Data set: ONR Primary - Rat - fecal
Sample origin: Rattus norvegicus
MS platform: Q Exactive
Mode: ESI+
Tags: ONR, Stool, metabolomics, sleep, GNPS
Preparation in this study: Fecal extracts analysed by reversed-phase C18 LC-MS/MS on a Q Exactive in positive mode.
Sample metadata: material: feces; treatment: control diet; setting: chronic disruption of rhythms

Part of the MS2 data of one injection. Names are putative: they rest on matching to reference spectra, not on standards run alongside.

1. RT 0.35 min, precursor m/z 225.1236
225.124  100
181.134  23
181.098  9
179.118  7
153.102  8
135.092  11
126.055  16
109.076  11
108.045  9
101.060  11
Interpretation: The ion is C11H17N2O3+.
Peak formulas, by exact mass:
  101.060 = C5H9O2+
  108.045 = C6H6NO+
  109.076 = C6H9N2+
  126.055 = C6H8NO2+ (loss of C5H9NO)
  135.092 = C8H11N2+ (loss of C3H6O3)
  153.102 = C8H13N2O+ (loss of C3H4O2)
  179.118 = C10H15N2O+ (loss of CH2O2)
  181.098 = C9H13N2O2+ (loss of C2H4O)
  181.134 = C10H17N2O+ (loss of CO2)
  225.124 = C11H17N2O3+ (precursor)

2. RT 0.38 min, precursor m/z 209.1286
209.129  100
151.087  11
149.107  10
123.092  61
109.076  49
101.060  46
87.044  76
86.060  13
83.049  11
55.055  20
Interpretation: The ion is C11H17N2O2+.
Peak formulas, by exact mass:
  55.055 = C4H7+
  83.049 = C5H7O+
  86.060 = C4H8NO+
  87.044 = C4H7O2+
  101.060 = C5H9O2+
  109.076 = C6H9N2+
  123.092 = C7H11N2+ (loss of C4H6O2)
  149.107 = C9H13N2+ (loss of C2H4O2)
  151.087 = C8H11N2O+ (loss of C3H6O)
  209.129 = C11H17N2O2+ (precursor)

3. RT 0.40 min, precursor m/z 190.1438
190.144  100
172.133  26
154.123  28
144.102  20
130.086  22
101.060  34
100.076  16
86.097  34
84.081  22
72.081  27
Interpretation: Ion C9H20NO3+, likely [M+H]+ of C9H19NO3; structure open.
Candidates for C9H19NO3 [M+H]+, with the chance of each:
  CC(O)C(C)NCCCCC(=O)O (in silico): 0.08
  5-(4-hydroxybutylamino)pentanoic acid, O=C(O)CCCCNCCCCO: 0.07
  other: 0.85
Peak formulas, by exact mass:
  72.081 = C4H10N+
  84.081 = C5H10N+
  86.097 = C5H12N+
  100.076 = C5H10NO+ (loss of C4H10O2)
  101.060 = C5H9O2+ (loss of C4H11NO)
  130.086 = C6H12NO2+ (loss of C3H8O)
  144.102 = C7H14NO2+ (loss of C2H6O)
  154.123 = C9H16NO+ (loss of 2 H2O)
  172.133 = C9H18NO2+ (loss of H2O)
  190.144 = C9H20NO3+ (precursor)

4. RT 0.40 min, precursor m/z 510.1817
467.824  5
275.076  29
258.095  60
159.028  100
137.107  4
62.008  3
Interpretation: No annotation.

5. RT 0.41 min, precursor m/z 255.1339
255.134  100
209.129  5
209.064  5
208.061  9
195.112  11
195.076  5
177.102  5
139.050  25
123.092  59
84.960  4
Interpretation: The ion is C12H19N2O4+.
Peak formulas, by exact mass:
  123.092 = C7H11N2+
  139.050 = C6H7N2O2+
  177.102 = C10H13N2O+ (loss of C2H6O3)
  195.076 = C9H11N2O3+ (loss of C3H8O)
  195.112 = C10H15N2O2+ (loss of C2H4O2)
  209.129 = C11H17N2O2+ (loss of CH2O2)
  255.134 = C12H19N2O4+ (precursor)

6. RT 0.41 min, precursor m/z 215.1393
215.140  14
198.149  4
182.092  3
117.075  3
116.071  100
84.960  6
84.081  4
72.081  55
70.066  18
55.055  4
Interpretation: [M+H]+, C10H18N2O3, CC(C)C(N)C(=O)N1CCCC1C(=O)O, Valylproline [level 2].
Peak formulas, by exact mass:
  55.055 = C4H7+
  70.066 = C4H8N+ pyrrolinium (proline/pyrrolidine immonium)
  72.081 = C4H10N+ valine immonium
  84.081 = C5H10N+
  116.071 = C5H10NO2+ (loss of C5H9NO)
  215.140 = C10H19N2O3+ (precursor)

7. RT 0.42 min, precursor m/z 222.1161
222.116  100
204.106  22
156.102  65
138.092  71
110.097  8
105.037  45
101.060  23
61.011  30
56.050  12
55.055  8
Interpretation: Ion C9H20NO3S+, likely [M+H]+ of C9H19NO3S; structure open.
Peak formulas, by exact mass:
  55.055 = C4H7+
  56.050 = C3H6N+
  61.011 = C2H5S+
  101.060 = C5H9O2+
  105.037 = C4H9OS+
  110.097 = C7H12N+
  138.092 = C8H12NO+ (loss of CH8O2S)
  156.102 = C8H14NO2+ (loss of CH6OS)
  204.106 = C9H18NO2S+ (loss of H2O)
  222.116 = C9H20NO3S+ (precursor)

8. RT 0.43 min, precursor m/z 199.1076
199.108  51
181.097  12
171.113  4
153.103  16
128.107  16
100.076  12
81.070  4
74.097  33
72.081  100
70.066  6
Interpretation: The ion is C9H15N2O3+.
Candidates, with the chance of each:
  1-[(2S)-2-amino-3-methylbutanoyl]pyrrolidine-2,5-dione, CC(C)C(N)C(=O)N1C(=O)CCC1=O as [M+H]+: 0.10
  2-[(2-acetamidoacetyl)amino]-3-methylbutanoic acid, CC(=O)NCC(=O)NC(C(=O)O)C(C)C as [M+H-H2O]+: 0.03
  CC(=O)C1NC(=O)C(C(C)C)NC1=O as [M+H]+ (in silico): 0.03
  other: 0.84
Peak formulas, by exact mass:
  70.066 = C4H8N+
  72.081 = C4H10N+
  74.097 = C4H12N+
  100.076 = C5H10NO+ (loss of C4H5NO2)
  128.107 = C7H14NO+ (loss of C2HNO2)
  153.103 = C8H13N2O+ (loss of CH2O2)
  181.097 = C9H13N2O2+ (loss of H2O)
  199.108 = C9H15N2O3+ (precursor)

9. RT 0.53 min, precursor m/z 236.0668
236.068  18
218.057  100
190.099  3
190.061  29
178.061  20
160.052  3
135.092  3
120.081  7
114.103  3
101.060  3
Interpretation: Ion C10H10N3O4+, likely [M+H]+ of C10H9N3O4; structure open.
Peak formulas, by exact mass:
  120.081 = C8H10N+
  178.061 = C8H8N3O2+ (loss of C2H2O2)
  190.061 = C9H8N3O2+ (loss of CH2O2)
  218.057 = C10H8N3O3+ (loss of H2O)
  236.068 = C10H10N3O4+ (precursor)

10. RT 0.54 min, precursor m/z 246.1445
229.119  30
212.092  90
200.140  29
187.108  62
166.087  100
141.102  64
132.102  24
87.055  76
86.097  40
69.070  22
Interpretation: Ion C10H20N3O4+, likely [M+H]+ of C10H19N3O4; structure open. Class: Carboxylic acids and derivatives.
Candidates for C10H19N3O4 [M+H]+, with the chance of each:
  Asparaginyl-Isoleucine, CCC(C)C(NC(=O)C(N)CC(N)=O)C(=O)O: 0.11
  Asn-Leu, CC(C)CC(NC(=O)C(N)CC(N)=O)C(=O)O: 0.05
  other: 0.84
Peak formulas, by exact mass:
  69.070 = C5H9+
  86.097 = C5H12N+
  87.055 = C3H7N2O+
  132.102 = C6H14NO2+
  141.102 = C7H13N2O+
  166.087 = C9H12NO2+ (loss of CH8N2O2)
  187.108 = C8H15N2O3+ (loss of C2H5NO)
  200.140 = C9H18N3O2+ (loss of CH2O2)
  229.119 = C10H17N2O4+ (loss of NH3)

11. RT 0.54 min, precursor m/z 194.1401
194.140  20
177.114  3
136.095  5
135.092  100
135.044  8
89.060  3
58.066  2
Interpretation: Ion C9H16N5+, likely [M+H]+ of C9H15N5; structure open.
Peak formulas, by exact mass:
  135.092 = C8H11N2+ (loss of CH5N3)
  194.140 = C9H16N5+ (precursor)

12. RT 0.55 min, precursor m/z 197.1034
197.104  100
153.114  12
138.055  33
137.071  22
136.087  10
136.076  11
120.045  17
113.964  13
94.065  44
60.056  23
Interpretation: Tentative composition C8H13N4O2+.
Peak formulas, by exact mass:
  94.065 = C6H8N+
  120.045 = C7H6NO+ (loss of CH7N3O)
  136.087 = C7H10N3+ (loss of CH3NO2)
  137.071 = C7H9N2O+ (loss of CH4N2O)
  138.055 = C7H8NO2+ (loss of CH5N3)
  153.114 = C7H13N4+ (loss of CO2)
  197.104 = C8H13N4O2+ (precursor)

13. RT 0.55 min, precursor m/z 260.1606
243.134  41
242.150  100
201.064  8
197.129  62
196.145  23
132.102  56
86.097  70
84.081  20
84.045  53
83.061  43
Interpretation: Ion C11H22N3O4+, likely [M+H]+ of C11H21N3O4; structure open. Class: Carboxylic acids and derivatives.
Candidates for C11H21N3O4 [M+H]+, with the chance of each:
  Gln-Ile, CCC(C)C(NC(=O)C(N)CCC(N)=O)C(=O)O: 0.10
  Gln-Leu, CC(C)CC(NC(=O)C(N)CCC(N)=O)C(=O)O: 0.06
  other: 0.84
Peak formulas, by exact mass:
  83.061 = C4H7N2+
  84.045 = C4H6NO+
  84.081 = C5H10N+
  86.097 = C5H12N+
  132.102 = C6H14NO2+
  196.145 = C10H18N3O+ (loss of CH2O2 + H2O)
  197.129 = C10H17N2O2+ (loss of CH5NO2)
  242.150 = C11H20N3O3+ (loss of H2O)
  243.134 = C11H19N2O4+ (loss of NH3)

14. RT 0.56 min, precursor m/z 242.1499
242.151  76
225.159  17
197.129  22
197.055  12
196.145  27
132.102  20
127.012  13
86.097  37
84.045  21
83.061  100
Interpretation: The ion is C11H20N3O3+. Class: Carboxylic acids and derivatives.
Peak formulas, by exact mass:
  83.061 = C4H7N2+
  84.045 = C4H6NO+
  86.097 = C5H12N+
  132.102 = C6H14NO2+
  196.145 = C10H18N3O+ (loss of CH2O2)
  197.129 = C10H17N2O2+ (loss of CH3NO)
  242.151 = C11H20N3O3+ (precursor)

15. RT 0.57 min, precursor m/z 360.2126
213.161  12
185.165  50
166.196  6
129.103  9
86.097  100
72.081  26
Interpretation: Ion C16H30N3O6+, likely [M+H]+ of C16H29N3O6; structure open.
Candidates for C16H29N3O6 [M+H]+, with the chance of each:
  Ile-Val-Glu, CCC(C)C(N)C(=O)NC(C(=O)NC(CCC(=O)O)C(=O)O)C(C)C: 0.48
  Leu-Val-Glu, CC(C)CC(N)C(=O)NC(C(=O)NC(CCC(=O)O)C(=O)O)C(C)C: 0.06
  Val-Ile-Glu, CCC(C)C(NC(=O)C(N)C(C)C)C(=O)NC(CCC(=O)O)C(=O)O: 0.04
  other: 0.42
Peak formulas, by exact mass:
  72.081 = C4H10N+
  86.097 = C5H12N+
  129.103 = C6H13N2O+
  185.165 = C10H21N2O+
  213.161 = C11H21N2O2+

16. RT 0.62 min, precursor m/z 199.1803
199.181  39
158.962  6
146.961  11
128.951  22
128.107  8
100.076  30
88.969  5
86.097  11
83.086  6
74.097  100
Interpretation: Ion C11H23N2O+, likely [M+H]+ of C11H22N2O; structure open. Class: Organic carbonic acids and derivatives.
Candidates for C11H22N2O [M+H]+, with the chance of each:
  3-cyclohexyl-1,1-diethylurea, CCN(CC)C(=O)NC1CCCCC1: 0.18
  other: 0.82
Peak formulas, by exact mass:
  74.097 = C4H12N+
  83.086 = C6H11+
  86.097 = C5H12N+
  100.076 = C5H10NO+ (loss of C6H13N)
  128.107 = C7H14NO+ (loss of C4H9N)
  199.181 = C11H23N2O+ (precursor)

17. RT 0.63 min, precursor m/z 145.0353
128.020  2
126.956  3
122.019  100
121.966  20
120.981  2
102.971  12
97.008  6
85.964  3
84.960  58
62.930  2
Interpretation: No confident match or formula.

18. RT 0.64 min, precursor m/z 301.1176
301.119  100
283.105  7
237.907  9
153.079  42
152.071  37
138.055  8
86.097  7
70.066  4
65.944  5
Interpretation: Formula only (level 4): C16H16N2O4, [M+H]+.
Peak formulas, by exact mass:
  70.066 = C4H8N+
  138.055 = C7H8NO2+
  152.071 = C8H10NO2+
  153.079 = C8H11NO2+•
  301.119 = C16H17N2O4+ (precursor)

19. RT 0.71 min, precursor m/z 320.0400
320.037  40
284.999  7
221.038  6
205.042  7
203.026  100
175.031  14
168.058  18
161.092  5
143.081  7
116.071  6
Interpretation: No confident match or formula.

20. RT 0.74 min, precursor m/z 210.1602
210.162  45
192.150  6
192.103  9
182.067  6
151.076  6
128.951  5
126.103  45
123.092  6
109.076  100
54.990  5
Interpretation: Ion C11H20N3O+, likely [M+H]+ of C11H19N3O; structure open. Class: Fatty Acyls.
Peak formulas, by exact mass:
  109.076 = C6H9N2+
  123.092 = C7H11N2+ (loss of C4H9NO)
  126.103 = C6H12N3+ (loss of C5H8O)
  192.150 = C11H18N3+ (loss of H2O)
  210.162 = C11H20N3O+ (precursor)

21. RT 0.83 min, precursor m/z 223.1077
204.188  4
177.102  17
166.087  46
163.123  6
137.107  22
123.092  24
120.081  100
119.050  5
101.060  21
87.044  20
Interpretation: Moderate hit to Glycyl-L-phenylalanine, c1cccc(CC(NC(=O)CN)C(=O)O)c1; C11H14N2O3 as [M+H]+. The formula is firmer than the structure.
Peak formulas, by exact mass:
  87.044 = C4H7O2+
  101.060 = C5H9O2+
  119.050 = C8H7O+
  120.081 = C8H10N+
  166.087 = C9H12NO2+ (loss of C2H3NO)
  177.102 = C10H13N2O+ (loss of CH2O2)

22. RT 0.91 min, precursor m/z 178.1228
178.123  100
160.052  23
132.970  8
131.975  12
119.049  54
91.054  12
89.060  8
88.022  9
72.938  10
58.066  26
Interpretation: The ion is C11H16NO+.
Candidates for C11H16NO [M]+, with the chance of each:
  (2-formylphenyl)methyl-trimethylazanium, C[N+](C)(C)Cc1ccccc1C=O: 0.38
  trimethyl(phenacyl)azanium, C[N+](C)(C)CC(=O)c1ccccc1: 0.17
  (3-formylphenyl)methyl-trimethylazanium, C[N+](C)(C)Cc1cccc(C=O)c1: 0.05
  (4-formylphenyl)methyl-trimethylazanium, C[N+](C)(C)Cc1ccc(C=O)cc1: 0.05
  trimethyl-(4-methylbenzoyl)azanium, Cc1ccc(C(=O)[N+](C)(C)C)cc1: 0.04
  other: 0.31
Peak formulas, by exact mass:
  58.066 = C3H8N+
  91.054 = C7H7+ (loss of C4H9NO)
  119.049 = C8H7O+ (loss of C3H9N)
  178.123 = C11H16NO+ (precursor)

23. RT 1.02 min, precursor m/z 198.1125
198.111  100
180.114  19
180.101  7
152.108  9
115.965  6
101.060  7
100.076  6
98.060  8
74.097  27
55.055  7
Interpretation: The ion is C10H16NO3+.
Peak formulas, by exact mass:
  55.055 = C4H7+
  74.097 = C4H12N+
  98.060 = C5H8NO+
  100.076 = C5H10NO+ (loss of C5H6O2)
  101.060 = C5H9O2+ (loss of C5H7NO)
  152.108 = C9H14NO+ (loss of CH2O2)
  198.111 = C10H16NO3+ (precursor)

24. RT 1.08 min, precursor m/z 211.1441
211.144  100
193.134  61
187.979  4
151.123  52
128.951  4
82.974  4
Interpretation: Ion C11H19N2O2+, likely [M+H]+ of C11H18N2O2; structure open.
Peak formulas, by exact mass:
  151.123 = C9H15N2+ (loss of C2H4O2)
  193.134 = C11H17N2O+ (loss of H2O)
  211.144 = C11H19N2O2+ (precursor)

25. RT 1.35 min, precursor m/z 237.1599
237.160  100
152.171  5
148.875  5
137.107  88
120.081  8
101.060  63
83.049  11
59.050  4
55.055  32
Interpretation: The ion is C13H21N2O2+.
Peak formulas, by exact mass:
  55.055 = C4H7+
  59.050 = C3H7O+
  83.049 = C5H7O+
  101.060 = C5H9O2+
  120.081 = C8H10N+
  137.107 = C8H13N2+
  237.160 = C13H21N2O2+ (precursor)

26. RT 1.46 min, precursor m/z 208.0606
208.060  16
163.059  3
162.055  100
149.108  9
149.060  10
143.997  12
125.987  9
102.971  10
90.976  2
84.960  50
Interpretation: Ion C10H10NO4+, likely [M+H]+ of C10H9NO4; structure open.
Candidates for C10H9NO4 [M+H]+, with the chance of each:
  2-(6-hydroxy-2-oxo-1,3-dihydroindol-3-yl)acetic acid, O=C(O)CC1C(=O)Nc2cc(O)ccc21: 0.09
  2-(7-hydroxy-2-oxo-1,3-dihydroindol-3-yl)acetic acid, O=C(O)CC1C(=O)Nc2c(O)cccc21: 0.06
  2-(5-hydroxy-2-oxo-1,3-dihydroindol-3-yl)acetic acid, O=C(O)CC1C(=O)Nc2ccc(O)cc21 (in silico): 0.04
  2-(5,6-dihydroxy-1H-indol-3-yl)acetic acid, O=C(O)Cc1c[nH]c2cc(O)c(O)cc12: 0.03
  other: 0.78
Peak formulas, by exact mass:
  149.060 = C9H9O2+ (loss of CHNO2)
  162.055 = C9H8NO2+ (loss of CH2O2)
  208.060 = C10H10NO4+ (precursor)

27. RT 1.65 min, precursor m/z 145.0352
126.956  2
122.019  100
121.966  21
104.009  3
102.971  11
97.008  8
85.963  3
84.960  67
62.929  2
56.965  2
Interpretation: Unknown.

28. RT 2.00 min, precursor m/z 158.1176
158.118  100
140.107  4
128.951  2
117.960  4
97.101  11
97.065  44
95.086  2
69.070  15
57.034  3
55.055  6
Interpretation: The ion is C8H16NO2+.
Peak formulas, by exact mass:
  55.055 = C4H7+
  57.034 = C3H5O+
  69.070 = C5H9+ (loss of C3H7NO2)
  95.086 = C7H11+ (loss of CH5NO2)
  97.065 = C6H9O+ (loss of C2H7NO)
  97.101 = C7H13+ (loss of CH3NO2)
  140.107 = C8H14NO+ (loss of H2O)
  158.118 = C8H16NO2+ (precursor)

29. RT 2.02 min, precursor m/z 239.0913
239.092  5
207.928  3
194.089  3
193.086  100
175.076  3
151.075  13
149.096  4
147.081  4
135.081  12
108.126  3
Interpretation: Ion C12H15O5+, likely [M+H]+ of C12H14O5; structure open.
Peak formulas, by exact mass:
  135.081 = C9H11O+
  147.081 = C10H11O+ (loss of C2H4O4)
  151.075 = C9H11O2+ (loss of C3H4O3)
  193.086 = C11H13O3+ (loss of CH2O2)
  239.092 = C12H15O5+ (precursor)

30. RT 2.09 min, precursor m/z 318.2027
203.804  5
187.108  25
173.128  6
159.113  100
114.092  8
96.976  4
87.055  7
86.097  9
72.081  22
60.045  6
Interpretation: Ion C14H28N3O5+, likely [M+H]+ of C14H27N3O5; structure open. Class: Carboxylic acids and derivatives.
Candidates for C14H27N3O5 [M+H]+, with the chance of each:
  Ser-Val-Leu, CC(C)CC(NC(=O)C(NC(=O)C(N)CO)C(C)C)C(=O)O: 0.15
  Ser-Val-Ile, CCC(C)C(NC(=O)C(NC(=O)C(N)CO)C(C)C)C(=O)O: 0.12
  other: 0.73
Peak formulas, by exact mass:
  60.045 = C2H6NO+
  72.081 = C4H10N+
  86.097 = C5H12N+
  87.055 = C3H7N2O+
  114.092 = C6H12NO+
  159.113 = C7H15N2O2+
  173.128 = C8H17N2O2+
  187.108 = C8H15N2O3+
